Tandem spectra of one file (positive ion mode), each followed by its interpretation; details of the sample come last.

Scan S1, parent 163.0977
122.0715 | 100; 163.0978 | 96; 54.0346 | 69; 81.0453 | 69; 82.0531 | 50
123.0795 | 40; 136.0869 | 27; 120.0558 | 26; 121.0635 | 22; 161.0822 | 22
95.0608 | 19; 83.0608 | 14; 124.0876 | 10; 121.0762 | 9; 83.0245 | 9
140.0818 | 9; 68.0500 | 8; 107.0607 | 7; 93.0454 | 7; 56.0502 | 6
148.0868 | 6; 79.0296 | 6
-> Composition C8H11N4+; not identified further. Elutes at 308 s.
Fragment ions: 163.0978: precursor; 136.0869: C7H10N3+ (HCN lost); 124.0876: C6H10N3+ (C2HN lost); 123.0795: C6H9N3+•; 122.0715: C6H8N3+ (C2H3N lost); 121.0762: C7H9N2+ (CH2N2 lost); 121.0635: C6H7N3+•; 120.0558: C6H6N3+ (C2H5N lost); 107.0607: C6H7N2+ (C2H4N2 lost); 95.0608: C5H7N2+ (C3H4N2 lost); 93.0454: C5H5N2+ (C3H6N2 lost); 83.0608: C4H7N2+ (C4H4N2 lost); 81.0453: C4H5N2+ (C4H6N2 lost); 79.0296: C4H3N2+ (C4H8N2 lost); 68.0500: C4H6N+ (C4H5N3 lost); 56.0502: C3H6N+; 54.0346: C3H4N+

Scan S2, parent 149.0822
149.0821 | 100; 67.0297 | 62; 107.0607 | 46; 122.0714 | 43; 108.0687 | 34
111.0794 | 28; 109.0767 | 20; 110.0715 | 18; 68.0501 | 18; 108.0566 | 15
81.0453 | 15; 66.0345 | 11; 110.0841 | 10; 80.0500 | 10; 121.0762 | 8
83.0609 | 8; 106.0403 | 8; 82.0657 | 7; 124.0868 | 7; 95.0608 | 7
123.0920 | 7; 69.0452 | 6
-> Composition C7H9N4+; not identified further. Elutes at 309 s.
Fragment ions: 149.0821: precursor; 122.0714: C6H8N3+ (HCN lost); 110.0715: C5H8N3+ (C2HN lost); 109.0767: C6H9N2+ (CN2 lost); 108.0687: C6H8N2+•; 108.0566: C5H6N3+ (C2H3N lost); 107.0607: C6H7N2+ (CH2N2 lost); 106.0403: C5H4N3+ (C2H5N lost); 95.0608: C5H7N2+ (C2H2N2 lost); 83.0609: C4H7N2+ (C3H2N2 lost); 82.0657: C5H8N+ (C2HN3 lost); 81.0453: C4H5N2+ (C3H4N2 lost); 80.0500: C5H6N+ (C2H3N3 lost); 69.0452: C3H5N2+ (C4H4N2 lost); 68.0501: C4H6N+ (C3H3N3 lost); 67.0297: C3H3N2+ (C4H6N2 lost); 66.0345: C4H4N+ (C3H5N3 lost)

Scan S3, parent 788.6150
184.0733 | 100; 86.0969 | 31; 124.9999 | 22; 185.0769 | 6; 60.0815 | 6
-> Level 3: PC 36:1 | C44H86NO8P | [M+H]+. Elutes at 316 s.
Fragment ions: 184.0733: C5H15NO4P+; 124.9999: C2H6O4P+; 86.0969: C5H12N+; 60.0815: C3H10N+

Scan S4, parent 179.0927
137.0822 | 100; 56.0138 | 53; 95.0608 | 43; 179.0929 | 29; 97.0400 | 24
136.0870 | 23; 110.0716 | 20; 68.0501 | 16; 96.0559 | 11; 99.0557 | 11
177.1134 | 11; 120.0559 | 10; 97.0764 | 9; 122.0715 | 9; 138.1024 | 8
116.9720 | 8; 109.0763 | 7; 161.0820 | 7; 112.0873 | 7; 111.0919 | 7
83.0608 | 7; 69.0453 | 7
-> Tentative composition C8H11N4O+. Elutes at 309 s.
Fragment ions: 179.0929: precursor; 161.0820: C8H9N4+ (H2O lost); 137.0822: C6H9N4+ (C2H2O lost); 136.0870: C7H10N3+ (HNCO lost); 122.0715: C6H8N3+ (C2H3NO lost); 120.0559: C6H6N3+ (C2H5NO lost); 112.0873: C5H10N3+ (C3HNO lost); 111.0919: C6H11N2+ (C2N2O lost); 110.0716: C5H8N3+ (C3H3NO lost); 109.0763: C6H9N2+ (C2H2N2O lost); 99.0557: C4H7N2O+ (C4H4N2 lost); 97.0764: C5H9N2+ (C3H2N2O lost); 97.0400: C4H5N2O+ (C4H6N2 lost); 96.0559: C4H6N3+ (C4H5NO lost); 95.0608: C5H7N2+ (C3H4N2O lost); 83.0608: C4H7N2+ (C4H4N2O lost); 69.0453: C3H5N2+; 68.0501: C4H6N+; 56.0138: C2H2NO+

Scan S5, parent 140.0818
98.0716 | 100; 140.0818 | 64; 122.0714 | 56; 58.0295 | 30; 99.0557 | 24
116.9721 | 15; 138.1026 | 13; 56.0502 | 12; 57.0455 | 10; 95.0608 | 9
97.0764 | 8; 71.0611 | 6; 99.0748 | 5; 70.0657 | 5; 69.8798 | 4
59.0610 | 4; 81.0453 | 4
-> Likely formula C6H9N3O ([M+H]+, ion C6H10N3O+). Elutes at 310 s.
Fragment ions: 140.0818: precursor; 122.0714: C6H8N3+ (H2O lost); 99.0557: C4H7N2O+ (C2H3N lost); 98.0716: C4H8N3+ (C2H2O lost); 97.0764: C5H9N2+ (HNCO lost); 95.0608: C5H7N2+ (CH3NO lost); 81.0453: C4H5N2+ (C2H5NO lost); 71.0611: C3H7N2+ (C3H3NO lost); 70.0657: C4H8N+ (C2H2N2O lost); 59.0610: C2H7N2+ (C4H3NO lost); 58.0295: C2H4NO+ (C4H6N2 lost); 57.0455: C2H5N2+ (C4H5NO lost); 56.0502: C3H6N+ (C3H4N2O lost)

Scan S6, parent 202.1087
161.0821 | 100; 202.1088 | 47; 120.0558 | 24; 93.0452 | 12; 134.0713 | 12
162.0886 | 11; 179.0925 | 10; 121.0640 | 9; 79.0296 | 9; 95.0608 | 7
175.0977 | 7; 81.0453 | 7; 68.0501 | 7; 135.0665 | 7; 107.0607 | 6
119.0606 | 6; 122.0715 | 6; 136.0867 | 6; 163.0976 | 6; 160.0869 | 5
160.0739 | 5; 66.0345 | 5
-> Composition C10H12N5+; not identified further. Elutes at 311 s.
Fragment ions: 202.1088: precursor; 175.0977: C9H11N4+ (HCN lost); 163.0976: C8H11N4+ (C2HN lost); 161.0821: C8H9N4+ (C2H3N lost); 160.0869: C9H10N3+ (CH2N2 lost); 136.0867: C7H10N3+ (C3H2N2 lost); 135.0665: C6H7N4+ (C4H5N lost); 134.0713: C7H8N3+ (C3H4N2 lost); 122.0715: C6H8N3+ (C4H4N2 lost); 120.0558: C6H6N3+ (C4H6N2 lost); 119.0606: C7H7N2+ (C3H5N3 lost); 107.0607: C6H7N2+ (C4H5N3 lost); 95.0608: C5H7N2+; 93.0452: C5H5N2+; 81.0453: C4H5N2+; 79.0296: C4H3N2+; 68.0501: C4H6N+; 66.0345: C4H4N+

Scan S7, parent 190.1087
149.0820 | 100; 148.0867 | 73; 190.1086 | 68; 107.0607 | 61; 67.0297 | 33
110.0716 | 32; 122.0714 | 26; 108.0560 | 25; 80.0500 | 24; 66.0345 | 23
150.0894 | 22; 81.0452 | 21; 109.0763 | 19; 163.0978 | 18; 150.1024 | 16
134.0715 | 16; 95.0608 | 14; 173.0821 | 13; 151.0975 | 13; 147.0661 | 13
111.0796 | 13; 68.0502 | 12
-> Composition C9H12N5+; not identified further. Elutes at 313 s.
Fragment ions: 190.1086: precursor; 173.0821: C9H9N4+ (NH3 lost); 163.0978: C8H11N4+ (HCN lost); 151.0975: C7H11N4+ (C2HN lost); 150.1024: C8H12N3+ (CN2 lost); 149.0820: C7H9N4+ (C2H3N lost); 148.0867: C8H10N3+ (CH2N2 lost); 147.0661: C7H7N4+ (C2H5N lost); 134.0715: C7H8N3+ (C2H4N2 lost); 122.0714: C6H8N3+ (C3H4N2 lost); 110.0716: C5H8N3+ (C4H4N2 lost); 109.0763: C6H9N2+ (C3H3N3 lost); 108.0560: C5H6N3+ (C4H6N2 lost); 107.0607: C6H7N2+ (C3H5N3 lost); 95.0608: C5H7N2+ (C4H5N3 lost); 81.0452: C4H5N2+; 80.0500: C5H6N+; 68.0502: C4H6N+; 67.0297: C3H3N2+; 66.0345: C4H4N+

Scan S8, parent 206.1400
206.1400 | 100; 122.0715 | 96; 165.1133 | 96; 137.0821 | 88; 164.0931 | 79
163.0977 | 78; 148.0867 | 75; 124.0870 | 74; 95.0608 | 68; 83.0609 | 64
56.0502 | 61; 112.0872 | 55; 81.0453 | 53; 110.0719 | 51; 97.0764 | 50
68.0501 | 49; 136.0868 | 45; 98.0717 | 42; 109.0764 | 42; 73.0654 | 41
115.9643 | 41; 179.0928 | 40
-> Tentative composition C10H16N5+. Elutes at 314 s.
Fragment ions: 206.1400: precursor; 165.1133: C8H13N4+ (C2H3N lost); 164.0931: C7H10N5+ (C3H6 lost); 163.0977: C8H11N4+ (C2H5N lost); 148.0867: C8H10N3+ (C2H6N2 lost); 137.0821: C6H9N4+ (C4H7N lost); 136.0868: C7H10N3+ (C3H6N2 lost); 124.0870: C6H10N3+ (C4H6N2 lost); 122.0715: C6H8N3+ (C4H8N2 lost); 112.0872: C5H10N3+ (C5H6N2 lost); 110.0719: C5H8N3+ (C5H8N2 lost); 109.0764: C6H9N2+ (C4H7N3 lost); 98.0717: C4H8N3+; 97.0764: C5H9N2+; 95.0608: C5H7N2+; 83.0609: C4H7N2+; 81.0453: C4H5N2+; 68.0501: C4H6N+; 56.0502: C3H6N+

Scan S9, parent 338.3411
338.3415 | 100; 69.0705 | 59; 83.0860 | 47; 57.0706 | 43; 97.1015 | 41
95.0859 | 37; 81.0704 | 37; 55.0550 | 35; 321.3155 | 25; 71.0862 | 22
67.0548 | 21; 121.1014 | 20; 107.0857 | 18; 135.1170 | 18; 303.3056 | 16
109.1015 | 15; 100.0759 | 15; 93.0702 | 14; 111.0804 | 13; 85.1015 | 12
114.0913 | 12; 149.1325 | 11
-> C22H43NO, seen as [M+H]+: FA 22:1 amide. Class: fatty acid amide. Elutes at 310 s.
Fragment ions: 338.3415: precursor; 321.3155: C22H41O+ (NH3 lost); 303.3056: C22H39+ (H2O + NH3 lost); 149.1325: C11H17+; 135.1170: C10H15+; 121.1014: C9H13+; 114.0913: C6H12NO+; 111.0804: C7H11O+; 109.1015: C8H13+; 107.0857: C8H11+; 100.0759: C5H10NO+; 97.1015: C7H13+; 95.0859: C7H11+; 93.0702: C7H9+; 85.1015: C6H13+; 83.0860: C6H11+; 81.0704: C6H9+; 71.0862: C5H11+; 69.0705: C5H9+; 67.0548: C5H7+; 57.0706: C4H9+; 55.0550: C4H7+

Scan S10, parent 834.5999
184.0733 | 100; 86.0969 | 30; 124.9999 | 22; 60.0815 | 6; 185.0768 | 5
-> [M+H]+ of PC 40:6, C48H84NO8P (rule-based lipid annotation). Elutes at 306 s.
Fragment ions: 184.0733: C5H15NO4P+; 124.9999: C2H6O4P+; 86.0969: C5H12N+; 60.0815: C3H10N+

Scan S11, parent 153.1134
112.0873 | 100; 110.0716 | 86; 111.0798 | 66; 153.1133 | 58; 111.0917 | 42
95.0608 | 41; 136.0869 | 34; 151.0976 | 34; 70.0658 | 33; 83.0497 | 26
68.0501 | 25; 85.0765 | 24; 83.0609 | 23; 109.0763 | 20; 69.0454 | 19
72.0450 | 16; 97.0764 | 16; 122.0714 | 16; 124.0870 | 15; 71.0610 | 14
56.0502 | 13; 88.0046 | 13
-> Composition C7H13N4+; not identified further. Elutes at 313 s.
Fragment ions: 153.1133: precursor; 136.0869: C7H10N3+ (NH3 lost); 124.0870: C6H10N3+ (CH3N lost); 122.0714: C6H8N3+ (CH5N lost); 112.0873: C5H10N3+ (C2H3N lost); 111.0917: C6H11N2+ (CH2N2 lost); 110.0716: C5H8N3+ (C2H5N lost); 109.0763: C6H9N2+ (CH4N2 lost); 97.0764: C5H9N2+ (C2H4N2 lost); 95.0608: C5H7N2+ (C2H6N2 lost); 85.0765: C4H9N2+ (C3H4N2 lost); 83.0609: C4H7N2+ (C3H6N2 lost); 71.0610: C3H7N2+ (C4H6N2 lost); 70.0658: C4H8N+ (C3H5N3 lost); 69.0454: C3H5N2+ (C4H8N2 lost); 68.0501: C4H6N+ (C3H7N3 lost); 56.0502: C3H6N+ (C4H7N3 lost)

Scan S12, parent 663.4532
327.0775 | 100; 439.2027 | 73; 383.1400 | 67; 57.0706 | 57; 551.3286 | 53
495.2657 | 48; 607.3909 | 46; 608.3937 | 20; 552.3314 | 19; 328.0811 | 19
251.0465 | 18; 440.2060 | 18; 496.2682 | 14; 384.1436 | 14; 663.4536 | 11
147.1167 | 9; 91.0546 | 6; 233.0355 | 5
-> Tentative: Tris(2,4-di-tert-butylphenyl)phosphate (C42H63O4P, [M+H]+), CC(C)(C)c1ccc(OP(=O)(Oc2ccc(C(C)(C)C)cc2C(C)(C)C)Oc2ccc(C(C)(C)C)cc2C(C)(C)C)c(C(C)(C)C)c1, or a close isomer. (Organic phosphoric acids and derivatives). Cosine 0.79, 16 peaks. Elutes at 315 s.
Fragment ions: 663.4536: precursor; 607.3909: C38H56O4P+ (C4H8 lost); 551.3286: C34H48O4P+; 495.2657: C30H40O4P+; 439.2027: C26H32O4P+; 383.1400: C22H24O4P+; 327.0775: C18H16O4P+

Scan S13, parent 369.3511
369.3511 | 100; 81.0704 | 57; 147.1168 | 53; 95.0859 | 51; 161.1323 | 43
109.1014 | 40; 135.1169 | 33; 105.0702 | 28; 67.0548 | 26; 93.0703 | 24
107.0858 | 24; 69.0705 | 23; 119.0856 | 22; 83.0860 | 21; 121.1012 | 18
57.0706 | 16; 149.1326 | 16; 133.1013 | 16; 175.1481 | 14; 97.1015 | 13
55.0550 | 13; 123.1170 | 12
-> Composition C27H45+; not identified further. Elutes at 309 s.
Fragment ions: 369.3511: precursor; 175.1481: C13H19+; 161.1323: C12H17+; 149.1326: C11H17+; 147.1168: C11H15+; 135.1169: C10H15+; 133.1013: C10H13+; 123.1170: C9H15+; 121.1012: C9H13+; 119.0856: C9H11+; 109.1014: C8H13+; 107.0858: C8H11+; 105.0702: C8H9+; 97.1015: C7H13+; 95.0859: C7H11+; 93.0703: C7H9+; 83.0860: C6H11+; 81.0704: C6H9+; 69.0705: C5H9+; 67.0548: C5H7+; 57.0706: C4H9+; 55.0550: C4H7+

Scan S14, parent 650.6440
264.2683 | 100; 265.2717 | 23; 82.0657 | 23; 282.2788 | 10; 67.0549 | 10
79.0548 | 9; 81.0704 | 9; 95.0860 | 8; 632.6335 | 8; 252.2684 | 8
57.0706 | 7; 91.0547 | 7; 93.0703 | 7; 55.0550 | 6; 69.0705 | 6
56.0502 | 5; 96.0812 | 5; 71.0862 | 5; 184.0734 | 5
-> Lipid: Cer 18:1;O2/24:0 (C42H83NO3, [M+H]+). Elutes at 314 s.
Fragment ions: 632.6335: C42H82NO2+ (H2O lost); 282.2788: C18H36NO+; 264.2683: C18H34N+; 252.2684: C17H34N+; 96.0812: C6H10N+; 95.0860: C7H11+; 93.0703: C7H9+; 91.0547: C7H7+; 82.0657: C5H8N+; 81.0704: C6H9+; 79.0548: C6H7+; 71.0862: C5H11+; 69.0705: C5H9+; 67.0549: C5H7+; 57.0706: C4H9+; 56.0502: C3H6N+; 55.0550: C4H7+

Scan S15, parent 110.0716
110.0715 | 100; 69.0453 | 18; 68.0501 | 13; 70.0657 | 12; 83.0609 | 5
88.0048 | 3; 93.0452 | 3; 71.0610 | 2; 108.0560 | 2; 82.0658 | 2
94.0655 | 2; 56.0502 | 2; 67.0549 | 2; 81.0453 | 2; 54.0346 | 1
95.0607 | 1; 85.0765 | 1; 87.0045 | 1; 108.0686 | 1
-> Composition C5H8N3+; not identified further. Elutes at 307 s.
Fragment ions: 93.0452: C5H5N2+ (NH3 lost); 83.0609: C4H7N2+ (HCN lost); 81.0453: C4H5N2+ (CH3N lost); 71.0610: C3H7N2+ (C2HN lost); 70.0657: C4H8N+ (CN2 lost); 69.0453: C3H5N2+ (C2H3N lost); 68.0501: C4H6N+ (CH2N2 lost); 56.0502: C3H6N+ (C2H2N2 lost); 54.0346: C3H4N+ (C2H4N2 lost)

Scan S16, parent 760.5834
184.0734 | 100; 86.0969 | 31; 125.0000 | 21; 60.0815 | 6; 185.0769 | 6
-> Level 3: PC 34:1 | C42H82NO8P | [M+H]+. Sum composition; the individual chains are not resolved. Elutes at 314 s.
Fragment ions: 184.0734: C5H15NO4P+; 125.0000: C2H6O4P+; 86.0969: C5H12N+; 60.0815: C3H10N+

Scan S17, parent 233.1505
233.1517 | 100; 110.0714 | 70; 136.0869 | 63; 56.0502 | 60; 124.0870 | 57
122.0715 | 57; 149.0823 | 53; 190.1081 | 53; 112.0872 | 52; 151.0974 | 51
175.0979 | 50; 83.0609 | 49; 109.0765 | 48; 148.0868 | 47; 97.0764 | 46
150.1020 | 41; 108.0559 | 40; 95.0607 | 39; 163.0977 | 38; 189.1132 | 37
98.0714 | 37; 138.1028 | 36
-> Composition C11H17N6+; not identified further. This ion alone may not settle the call. Elutes at 310 s.
Fragment ions: 233.1517: precursor; 189.1132: C10H13N4+ (CH4N2 lost); 175.0979: C9H11N4+ (C2H6N2 lost); 163.0977: C8H11N4+ (C3H6N2 lost); 151.0974: C7H11N4+ (C4H6N2 lost); 149.0823: C7H9N4+ (C4H8N2 lost); 148.0868: C8H10N3+ (C3H7N3 lost); 138.1028: C7H12N3+ (C4H5N3 lost); 136.0869: C7H10N3+ (C4H7N3 lost); 124.0870: C6H10N3+; 122.0715: C6H8N3+; 112.0872: C5H10N3+; 110.0714: C5H8N3+; 109.0765: C6H9N2+; 108.0559: C5H6N3+; 98.0714: C4H8N3+; 97.0764: C5H9N2+; 95.0607: C5H7N2+; 83.0609: C4H7N2+; 56.0502: C3H6N+

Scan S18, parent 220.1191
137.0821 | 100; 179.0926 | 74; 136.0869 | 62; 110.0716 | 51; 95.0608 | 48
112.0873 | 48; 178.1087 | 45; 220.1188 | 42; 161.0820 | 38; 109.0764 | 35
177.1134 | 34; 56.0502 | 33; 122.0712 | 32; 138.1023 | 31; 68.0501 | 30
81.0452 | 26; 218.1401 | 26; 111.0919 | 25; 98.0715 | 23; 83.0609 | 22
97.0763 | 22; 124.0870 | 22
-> Composition C10H14N5O+; not identified further. This ion alone may not settle the call. Elutes at 313 s.
Fragment ions: 220.1188: precursor; 179.0926: C8H11N4O+ (C2H3N lost); 178.1087: C8H12N5+ (C2H2O lost); 161.0820: C8H9N4+ (C2H5NO lost); 138.1023: C7H12N3+ (C3H2N2O lost); 137.0821: C6H9N4+ (C4H5NO lost); 136.0869: C7H10N3+ (C3H4N2O lost); 124.0870: C6H10N3+ (C4H4N2O lost); 122.0712: C6H8N3+ (C4H6N2O lost); 112.0873: C5H10N3+; 111.0919: C6H11N2+; 110.0716: C5H8N3+; 109.0764: C6H9N2+; 98.0715: C4H8N3+; 97.0763: C5H9N2+; 95.0608: C5H7N2+; 83.0609: C4H7N2+; 81.0452: C4H5N2+; 68.0501: C4H6N+; 56.0502: C3H6N+

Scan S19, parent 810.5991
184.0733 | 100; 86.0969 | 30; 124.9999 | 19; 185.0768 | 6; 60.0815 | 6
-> Likely formula C46H84NO8P ([M+H]+, ion C46H85NO8P+). Likely class: Glycerophospholipids. Elutes at 314 s.
Fragment ions: 184.0733: C5H15NO4P+; 124.9999: C2H6O4P+; 86.0969: C5H12N+; 60.0815: C3H10N+

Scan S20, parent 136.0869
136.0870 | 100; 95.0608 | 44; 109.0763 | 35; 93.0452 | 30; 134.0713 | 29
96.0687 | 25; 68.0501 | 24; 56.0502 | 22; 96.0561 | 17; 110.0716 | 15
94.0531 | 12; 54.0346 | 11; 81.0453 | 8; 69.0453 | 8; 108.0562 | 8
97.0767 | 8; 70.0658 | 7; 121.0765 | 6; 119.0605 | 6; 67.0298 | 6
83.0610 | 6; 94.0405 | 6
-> Composition C7H10N3+; not identified further. Elutes at 310 s.
Fragment ions: 136.0870: precursor; 119.0605: C7H7N2+ (NH3 lost); 110.0716: C5H8N3+ (C2H2 lost); 109.0763: C6H9N2+ (HCN lost); 108.0562: C5H6N3+ (C2H4 lost); 97.0767: C5H9N2+ (C2HN lost); 96.0561: C4H6N3+ (C3H4 lost); 95.0608: C5H7N2+ (C2H3N lost); 94.0531: C5H6N2+•; 94.0405: C4H4N3+ (C3H6 lost); 93.0452: C5H5N2+ (C2H5N lost); 83.0610: C4H7N2+ (C3H3N lost); 81.0453: C4H5N2+ (C3H5N lost); 70.0658: C4H8N+ (C3H2N2 lost); 69.0453: C3H5N2+ (C4H5N lost); 68.0501: C4H6N+ (C3H4N2 lost); 67.0298: C3H3N2+ (C4H7N lost); 56.0502: C3H6N+ (C4H4N2 lost); 54.0346: C3H4N+ (C4H6N2 lost)

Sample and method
Species: Mus musculus
Acquired on: Q Exactive
Study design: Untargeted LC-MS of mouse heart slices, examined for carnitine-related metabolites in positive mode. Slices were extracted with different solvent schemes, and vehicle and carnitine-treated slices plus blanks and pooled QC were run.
Extract: methanol-water (1:1)
Material: heart slices
Method: C8 column, positive mode, Q Exactive
Latitude and longitude as deposited: 35.19 N, 97.44 W
Study: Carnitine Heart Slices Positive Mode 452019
